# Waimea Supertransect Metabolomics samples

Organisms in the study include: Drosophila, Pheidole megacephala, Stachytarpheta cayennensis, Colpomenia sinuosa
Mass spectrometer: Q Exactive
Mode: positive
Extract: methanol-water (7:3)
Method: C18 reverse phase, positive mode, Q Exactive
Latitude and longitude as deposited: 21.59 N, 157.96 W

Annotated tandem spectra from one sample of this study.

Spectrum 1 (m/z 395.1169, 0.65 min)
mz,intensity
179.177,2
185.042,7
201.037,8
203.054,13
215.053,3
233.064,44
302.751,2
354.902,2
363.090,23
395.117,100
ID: C13H24NaO12+; most likely C13H24O12 as [M+Na]+. No structure assigned.
Annotated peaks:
m/z 185.042 C6H10NaO5+
m/z 201.037 C6H10NaO6+
m/z 203.054 C6H12NaO6+
m/z 215.053 C7H12NaO6+
m/z 233.064 C7H14NaO7+
m/z 395.117 precursor
Ranked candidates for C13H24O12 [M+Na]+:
COC1(OC2(CO)OC(CO)C(O)C2O)OC(CO)C(O)C(O)C1O (0.46)
COC1(OC2OC(CO)C(O)C(O)C2O)OC(CO)C(O)C(O)C1O (0.29)
COC1(O)C(O)C(CO)OC(OC2C(CO)OC(O)C(O)C2O)C1O (0.04)
none of these (0.21)

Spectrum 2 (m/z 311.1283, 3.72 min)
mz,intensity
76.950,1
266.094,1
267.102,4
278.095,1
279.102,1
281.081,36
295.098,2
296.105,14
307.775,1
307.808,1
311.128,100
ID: C19H19O4+; most likely C19H18O4 as [M+H]+. No structure assigned.
Annotated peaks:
m/z 281.081 C17H13O4+ loss of C2H6
m/z 295.098 C18H15O4+ loss of CH4
m/z 311.128 precursor

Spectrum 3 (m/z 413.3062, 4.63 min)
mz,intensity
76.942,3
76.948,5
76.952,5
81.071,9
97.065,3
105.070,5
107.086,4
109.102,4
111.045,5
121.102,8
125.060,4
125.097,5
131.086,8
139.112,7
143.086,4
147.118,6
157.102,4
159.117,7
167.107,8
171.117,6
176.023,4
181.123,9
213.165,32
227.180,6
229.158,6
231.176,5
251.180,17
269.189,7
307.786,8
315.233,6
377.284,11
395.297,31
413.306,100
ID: Composition C27H41O3+; not identified further. May be an in-source fragment.
Annotated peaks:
m/z 81.071 C6H9+
m/z 97.065 C6H9O+
m/z 105.070 C8H9+
m/z 107.086 C8H11+
m/z 109.102 C8H13+
m/z 111.045 C6H7O2+
m/z 121.102 C9H13+
m/z 125.060 C7H9O2+
m/z 125.097 C8H13O+
m/z 131.086 C10H11+
m/z 139.112 C9H15O+
m/z 143.086 C11H11+
m/z 147.118 C11H15+
m/z 157.102 C12H13+
m/z 159.117 C12H15+
m/z 167.107 C10H15O2+
m/z 171.117 C13H15+
m/z 181.123 C11H17O2+
m/z 213.165 C16H21+
m/z 227.180 C17H23+
m/z 231.176 C16H23O+
m/z 251.180 C19H23+
m/z 315.233 C21H31O2+ loss of C6H10O
m/z 377.284 C27H37O+ loss of 2 H2O
m/z 395.297 C27H39O2+ loss of H2O
m/z 413.306 precursor

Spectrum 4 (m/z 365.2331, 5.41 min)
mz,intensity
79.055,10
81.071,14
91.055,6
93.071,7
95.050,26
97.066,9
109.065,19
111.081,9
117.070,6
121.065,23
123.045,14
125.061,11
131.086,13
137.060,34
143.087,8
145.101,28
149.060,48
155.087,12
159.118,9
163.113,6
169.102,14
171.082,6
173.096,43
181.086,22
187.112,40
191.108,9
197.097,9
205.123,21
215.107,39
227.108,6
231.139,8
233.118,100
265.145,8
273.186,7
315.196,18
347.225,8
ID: Composition C21H33O5+; not identified further.
Annotated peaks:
m/z 79.055 C6H7+
m/z 81.071 C6H9+
m/z 91.055 C7H7+
m/z 93.071 C7H9+
m/z 95.050 C6H7O+
m/z 97.066 C6H9O+
m/z 109.065 C7H9O+
m/z 111.081 C7H11O+
m/z 117.070 C9H9+
m/z 121.065 C8H9O+
m/z 123.045 C7H7O2+
m/z 125.061 C7H9O2+
m/z 131.086 C10H11+
m/z 137.060 C8H9O2+
m/z 143.087 C11H11+
m/z 145.101 C11H13+
m/z 149.060 C9H9O2+
m/z 155.087 C12H11+
m/z 159.118 C12H15+
m/z 163.113 C11H15O+
m/z 169.102 C13H13+
m/z 171.082 C12H11O+
m/z 173.096 C12H13O+
m/z 181.086 C10H13O3+
m/z 187.112 C13H15O+
m/z 191.108 C12H15O2+
m/z 197.097 C14H13O+
m/z 205.123 C13H17O2+
m/z 231.139 C15H19O2+
m/z 233.118 C14H17O3+
m/z 265.145 C15H21O4+
m/z 273.186 C18H25O2+ loss of C3H8O3
